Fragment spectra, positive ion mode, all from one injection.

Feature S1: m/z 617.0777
127.0393 49 C6H7O3+
153.0183 999 C7H5O4+
277.0344 308 C13H9O7+
303.0135 180
-> Ion formula C27H21O17+; adduct and structure open. Likely class: Tannins. Eluted at 187 s.

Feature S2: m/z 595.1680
123.0445 91
127.0391 325
139.0390 324
163.0390 145
179.0338 80
275.0547 146
287.0551 519 C15H11O6+
295.0599 148
299.0554 103
307.0595 202
325.0706 653
337.0708 355 C19H13O6+
349.0703 221
355.0811 381
361.0697 99
379.0811 796
391.0811 280
403.0809 286
409.0918 721
421.0917 429
425.0870 98
427.1025 622 C22H19O9+
439.1024 492
445.0964 73
457.1132 999 C23H21O10+
463.1037 125 C25H19O9+
475.1241 187
481.1128 334
493.1149 79 C26H21O10+
499.1247 208 C25H23O11+ (C2H8O4 lost)
505.1141 131 C27H21O10+ (H10O5 lost)
511.1234 227
523.1243 260 C27H23O11+ (H8O4 lost)
541.1343 279 C27H25O12+ (3 H2O lost)
559.1445 197
577.1531 91
-> Vicenin 2, C27H30O15, [M+H]+, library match (level 2). SMILES O=c1cc(-c2ccc(O)cc2)oc2c(C3OC(CO)C(O)C(O)C3O)c(O)c(C3OC(CO)C(O)C(O)C3O)c(O)c12. Belongs to Phenylpropanoids and polyketides > Flavonoids. Eluted at 215 s.

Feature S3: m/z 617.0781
127.0391 44 C6H7O3+
153.0184 999 C7H5O4+
275.0175 29
277.0344 333 C13H9O7+
303.0140 196
345.0224 24
-> Ion formula C27H21O17+; adduct and structure open. Likely class: Tannins. Eluted at 190 s.

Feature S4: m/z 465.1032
85.0291 137 C4H5O2+
123.0444 651 C7H7O2+
127.0391 72 C6H7O3+
139.0392 58 C7H7O3+
151.0390 84 C8H7O3+
163.0396 107 C9H7O3+
165.0556 65 C9H9O3+
179.0338 86 C9H7O4+
183.0299 67 C8H7O5+
205.0497 63 C11H9O4+
221.0441 102
233.0439 247
249.0405 260 C12H9O6+
261.0394 125 C13H9O6+
265.0334 53
267.0218 52
267.0503 999 C12H11O7+
267.1128 63
271.0591 261
272.0674 79
277.0346 476 C13H9O7+
279.0501 166 C13H11O7+
285.1245 194
295.0450 266 C13H11O8+
297.0612 225 C13H13O8+
303.0136 757
303.0498 211
303.1331 271
313.0553 934
325.0560 123 C14H13O9+
345.0240 157
369.0620 61 C19H13O8+ (C2H8O4 lost)
411.0719 84 C21H15O9+ (3 H2O lost)
429.0822 142 C21H17O10+ (2 H2O lost)
447.0928 135 C21H19O11+ (H2O lost)
465.1069 61 C21H21O12+ (precursor)
-> Ion formula C21H21O12+; adduct and structure open. Eluted at 181 s.

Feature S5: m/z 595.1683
123.0442 99
127.0392 373
139.0392 416
163.0392 130
179.0339 117
275.0555 185
277.0354 100
287.0551 586 C15H11O6+
295.0607 163 C17H11O5+
299.0549 92
307.0595 154
317.0660 100
325.0707 676
337.0710 432 C19H13O6+
349.0702 203
355.0810 342
361.0702 114
379.0815 749
391.0809 336
403.0813 239
409.0920 772
421.0918 468
425.0876 113
427.1026 612 C22H19O9+
439.1030 468
457.1131 999 C23H21O10+
463.1012 143
475.1234 185
481.1131 378 C25H21O10+
499.1238 227 C25H23O11+ (C2H8O4 lost)
505.1105 97
511.1234 202
523.1248 259 C27H23O11+ (H8O4 lost)
541.1356 305 C27H25O12+ (3 H2O lost)
559.1450 246 C27H27O13+ (2 H2O lost)
577.1594 104
-> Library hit: Vicenin 2; C27H30O15; [M+H]+; O=c1cc(-c2ccc(O)cc2)oc2c(C3OC(CO)C(O)C(O)C3O)c(O)c(C3OC(CO)C(O)C(O)C3O)c(O)c12. (Phenylpropanoids and polyketides / Flavonoids). Eluted at 216 s.

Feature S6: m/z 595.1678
123.0443 77
127.0393 302
139.0392 301
163.0392 129
179.0340 80
247.0599 71
275.0555 158
287.0554 321 C15H11O6+
295.0605 176 C17H11O5+
299.0547 103
307.0590 161
325.0710 678 C18H13O6+
337.0707 414
349.0710 206
355.0814 366 C19H15O7+
361.0716 113
379.0815 799
391.0814 286
403.0808 286
409.0919 715
421.0914 433
425.0885 108
427.1028 667 C22H19O9+
439.1028 486
445.0960 103
457.1132 999 C23H21O10+
463.1035 115 C25H19O9+
475.1230 180
481.1135 400 C25H21O10+
499.1245 210 C25H23O11+ (C2H8O4 lost)
505.1127 110
511.1245 209 C26H23O11+ (CH8O4 lost)
523.1242 266 C27H23O11+ (H8O4 lost)
541.1345 282 C27H25O12+ (3 H2O lost)
559.1446 226
577.1555 95
-> Putatively Vicenin 2 (C27H30O15, [M+H]+): c1cc(-c2cc(=O)c3c(O)c(C4OC(CO)C(O)C(O)C4O)c(O)c(C4OC(CO)C(O)C(O)C4O)c3o2)ccc1O. Compound class: Phenylpropanoids and polyketides > Flavonoids. Eluted at 208 s.

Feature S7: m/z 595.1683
123.0443 80
127.0392 346
139.0392 282
163.0389 106
247.0599 87
275.0551 137
287.0552 383 C15H11O6+
295.0604 189 C17H11O5+
299.0552 93
307.0593 186
325.0706 692
337.0712 369 C19H13O6+
349.0710 205
355.0815 336 C19H15O7+
361.0702 104
379.0814 772
391.0814 328
403.0821 261
409.0920 690
421.0924 415
425.0846 102
427.1031 571 C22H19O9+
439.1024 468
445.0992 92 C18H21O13+
457.1133 999 C23H21O10+
463.1016 113
475.1229 169
481.1134 343 C25H21O10+
499.1240 185 C25H23O11+ (C2H8O4 lost)
505.1124 93
511.1233 168
523.1238 281 C27H23O11+ (H8O4 lost)
529.1343 97
541.1343 279 C27H25O12+ (3 H2O lost)
559.1448 233 C27H27O13+ (2 H2O lost)
577.1544 85
-> Putatively Vicenin 2 (C27H30O15, [M+H]+): O=c1cc(-c2ccc(O)cc2)oc2c(C3OC(CO)C(O)C(O)C3O)c(O)c(C3OC(CO)C(O)C(O)C3O)c(O)c12. (Phenylpropanoids and polyketides > Flavonoids). Eluted at 212 s.

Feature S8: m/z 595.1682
123.0442 97
127.0391 345
139.0391 319
163.0389 132
179.0340 111
247.0607 88
275.0552 168
287.0550 325 C15H11O6+
295.0606 166 C17H11O5+
299.0540 114
307.0587 207
325.0707 724
337.0706 403
349.0709 183
355.0811 397
361.0712 109
379.0812 806
391.0808 316
403.0813 295
409.0920 838
421.0921 419
425.0858 108
427.1026 699 C22H19O9+
439.1025 513
445.0917 105
457.1131 999 C23H21O10+
463.1025 143
475.1217 197
481.1129 387
499.1226 209
505.1154 125 C27H21O10+ (H10O5 lost)
511.1242 217 C26H23O11+ (CH8O4 lost)
523.1229 291
541.1344 292 C27H25O12+ (3 H2O lost)
559.1453 227 C27H27O13+ (2 H2O lost)
577.1575 89
-> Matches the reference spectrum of Vicenin 2. Formula C27H30O15, ion [M+H]+, structure O=c1cc(-c2ccc(O)cc2)oc2c(C3OC(CO)C(O)C(O)C3O)c(O)c(C3OC(CO)C(O)C(O)C3O)c(O)c12. Class: Phenylpropanoids and polyketides / Flavonoids. Eluted at 210 s.

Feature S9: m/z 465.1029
69.0343 59 C4H5O+
85.0290 92 C4H5O2+
123.0443 894 C7H7O2+
127.0391 77 C6H7O3+
139.0394 67 C7H7O3+
163.0389 99 C9H7O3+
165.0543 32
179.0335 35
183.0293 37
205.0132 51
207.0298 46 C10H7O5+
223.0245 54 C10H7O6+
233.0452 156 C12H9O5+
235.0233 47
249.0396 145 C12H9O6+
261.0390 159
267.0500 434 C12H11O7+
271.0594 113
272.0696 58
277.0345 601 C13H9O7+
279.0500 135 C13H11O7+
285.1257 38
295.0435 96
297.0604 342
303.0136 999
303.0499 249 C15H11O7+
307.0446 41
313.0558 376 C13H13O9+
317.0651 56
325.0552 70
345.0249 55 C16H9O9+
359.0767 96 C18H15O8+
411.0705 104
419.0969 54
429.0822 74 C21H17O10+ (2 H2O lost)
447.0920 67
-> Ion formula C21H21O12+; adduct and structure open. Eluted at 191 s.

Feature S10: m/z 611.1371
71.0498 111 C4H7O+
85.0291 174 C4H5O2+
109.0466 55 C4H7F2O+
123.0443 202
127.0392 327
129.0550 79 C6H9O3+
139.0390 903
151.0390 142
163.0392 298
179.0338 268
181.0500 102
188.0707 916 C11H10NO2+
205.0972 593 C11H13N2O2+
257.0432 87
263.0554 123
271.0609 125
275.0547 383
275.7295 60
282.8803 62
287.0552 636
289.0688 71
299.0555 261
303.0498 999
305.0666 114
317.0654 215
356.0729 100
398.2008 64
407.0774 76
425.0869 495
465.1018 184
-> Level 4: C23H26ClF3N4O10 | [M+H]+. Eluted at 199 s.

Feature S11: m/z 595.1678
123.0444 74
127.0392 323
139.0391 271
163.0393 104
179.0341 77
275.0550 134
287.0553 281 C15H11O6+
295.0597 159
299.0555 81
307.0591 216
325.0708 670 C18H13O6+
337.0705 365
349.0704 176
355.0812 368
361.0707 110
379.0812 823
391.0814 310
403.0811 278
409.0922 747
421.0921 453
425.0872 92
427.1027 654 C22H19O9+
439.1029 525
445.0963 96
457.1132 999 C23H21O10+
463.1017 121
475.1237 191
481.1133 351 C25H21O10+
499.1235 199
505.1132 114 C27H21O10+ (H10O5 lost)
511.1242 195 C26H23O11+ (CH8O4 lost)
523.1238 247 C27H23O11+ (H8O4 lost)
529.1359 76
541.1341 278
559.1458 214 C27H27O13+ (2 H2O lost)
577.1557 93
-> [M+H]+ of Vicenin 2 (C27H30O15); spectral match. O=c1cc(-c2ccc(O)cc2)oc2c(C3OC(CO)C(O)C(O)C3O)c(O)c(C3OC(CO)C(O)C(O)C3O)c(O)c12. (Flavonoids). Eluted at 207 s.

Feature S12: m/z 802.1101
127.0389 21
277.0344 999 C13H9O7+
303.0136 365
321.0252 22
345.0240 103
-> Ion C34H28NO22+, likely [M+NH4]+ of C34H24O22; structure open. Likely class: Tannins. Eluted at 176 s.
Possible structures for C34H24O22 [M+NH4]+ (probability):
  Pedunculagin, O=C1OCC2OC(O)C3OC(=O)c4cc(O)c(O)c(O)c4-c4c(cc(O)c(O)c4O)C(=O)OC3C2OC(=O)c2cc(O)c(O)c(O)c2-c2c1cc(O)c(O)c2O: 53%
  Casuariin, O=C1OCC(O)C(C2OC(=O)c3cc(O)c(O)c(O)c3-c3c(O)c(O)c(O)c4c3C(=O)OC2C4O)OC(=O)c2cc(O)c(O)c(O)c2-c2c1cc(O)c(O)c2O: 8%
  none of these: 39%

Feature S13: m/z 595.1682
123.0442 95
127.0392 334
139.0391 278
163.0392 123
179.0346 105
275.0547 165
287.0550 439 C15H11O6+
295.0603 176 C17H11O5+
299.0541 79
307.0593 199
325.0705 675
337.0708 380 C19H13O6+
349.0706 208
355.0811 399
361.0693 102
379.0812 752
391.0810 296
403.0812 248
409.0920 729
421.0914 458
425.0866 115
427.1029 593 C22H19O9+
439.1024 536
445.0947 89
457.1132 999 C23H21O10+
463.1024 139
475.1222 189
481.1128 371
499.1236 191
505.1129 132
511.1233 209
523.1233 290
529.1351 75
541.1347 301 C27H25O12+ (3 H2O lost)
559.1451 218 C27H27O13+ (2 H2O lost)
577.1561 108
-> Level 2: Vicenin 2 | C27H30O15 | [M+H]+ | O=c1cc(-c2ccc(O)cc2)oc2c(C3OC(CO)C(O)C(O)C3O)c(O)c(C3OC(CO)C(O)C(O)C3O)c(O)c12. Class: Flavonoids. Eluted at 213 s.

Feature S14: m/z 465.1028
85.0292 40 C4H5O2+
123.0443 883 C7H7O2+
127.0393 234 C6H7O3+
139.0390 36
163.0391 216 C9H7O3+
167.0339 40
177.0180 70 C9H5O4+
179.0340 113 C9H7O4+
195.0299 43 C9H7O5+
219.0292 41 C11H7O5+
223.0232 49
233.0453 54 C12H9O5+
245.0455 30
259.0231 32
261.0394 97 C13H9O6+
271.0603 999 C15H11O5+
272.0680 334 C15H12O5+•
273.0755 59
277.0344 162 C13H9O7+
279.0501 347 C13H11O7+
289.0710 67 C15H13O6+
291.0394 35
295.0436 56
297.0609 144 C13H13O8+
303.0136 295
303.0503 381 C15H11O7+
307.0446 51
311.0549 37
319.0450 185 C15H11O8+
325.0551 282
337.0558 183 C15H13O9+
411.0733 51 C21H15O9+ (3 H2O lost)
419.1245 57
429.0830 126 C21H17O10+ (2 H2O lost)
447.0911 54
465.0988 34 C21H21O12+ (precursor)
-> Ion formula C21H21O12+; adduct and structure open. Eluted at 210 s.

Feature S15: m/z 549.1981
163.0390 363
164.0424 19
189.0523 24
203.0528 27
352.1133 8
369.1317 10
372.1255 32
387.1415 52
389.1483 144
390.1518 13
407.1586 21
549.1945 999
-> Unknown. Eluted at 222 s.

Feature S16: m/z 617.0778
127.0393 59 C6H7O3+
153.0184 999 C7H5O4+
275.0199 26
277.0343 285 C13H9O7+
303.0138 171
-> Ion formula C27H21O17+; adduct and structure open. Likely class: Tannins. Eluted at 189 s.

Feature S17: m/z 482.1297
123.0443 484 C7H7O2+
139.0391 57 C7H7O3+
165.0546 47 C9H9O3+
205.0131 22
223.0235 32
233.0448 43 C12H9O5+
249.0388 32
261.0396 105 C13H9O6+
267.0501 90 C12H11O7+
277.0354 79 C13H9O7+
279.0496 41
295.0451 182 C13H11O8+
297.0602 247
313.0555 999 C13H13O9+
325.0558 52 C14H13O9+
359.0768 30
401.0870 21
411.0697 27
419.0978 23
429.0806 81
447.0927 160 C21H19O11+ (H2O + NH3 lost)
465.1030 51 C21H21O12+ (NH3 lost)
-> Ion C21H24NO12+, likely [M+NH4]+ of C21H20O12; structure open. Likely class: Flavonoids. Eluted at 183 s.

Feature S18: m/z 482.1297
123.0443 456 C7H7O2+
139.0390 33
165.0192 24
165.0550 36
223.0239 32
233.0444 44 C12H9O5+
249.0397 36
261.0399 89 C13H9O6+
267.0500 125 C12H11O7+
277.0343 82 C13H9O7+
279.0504 50 C13H11O7+
295.0453 159 C13H11O8+
297.0608 239 C13H13O8+
313.0555 999 C13H13O9+
325.0558 55 C14H13O9+
359.0762 27
411.0695 38
419.0971 22
429.0829 75 C21H17O10+ (2 H2O + NH3 lost)
447.0923 145 C21H19O11+ (H2O + NH3 lost)
465.1028 51
-> Ion C21H24NO12+, likely [M+NH4]+ of C21H20O12; structure open. Likely class: Flavonoids. Eluted at 182 s.

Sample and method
Organism: Betula papyrifera
Mass spectrometer: Orbitrap Fusion
Study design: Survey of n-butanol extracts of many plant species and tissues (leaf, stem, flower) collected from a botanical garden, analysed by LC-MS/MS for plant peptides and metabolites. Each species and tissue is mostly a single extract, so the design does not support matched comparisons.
Material: leaf
Setting: botanical garden, adult live plants
Title: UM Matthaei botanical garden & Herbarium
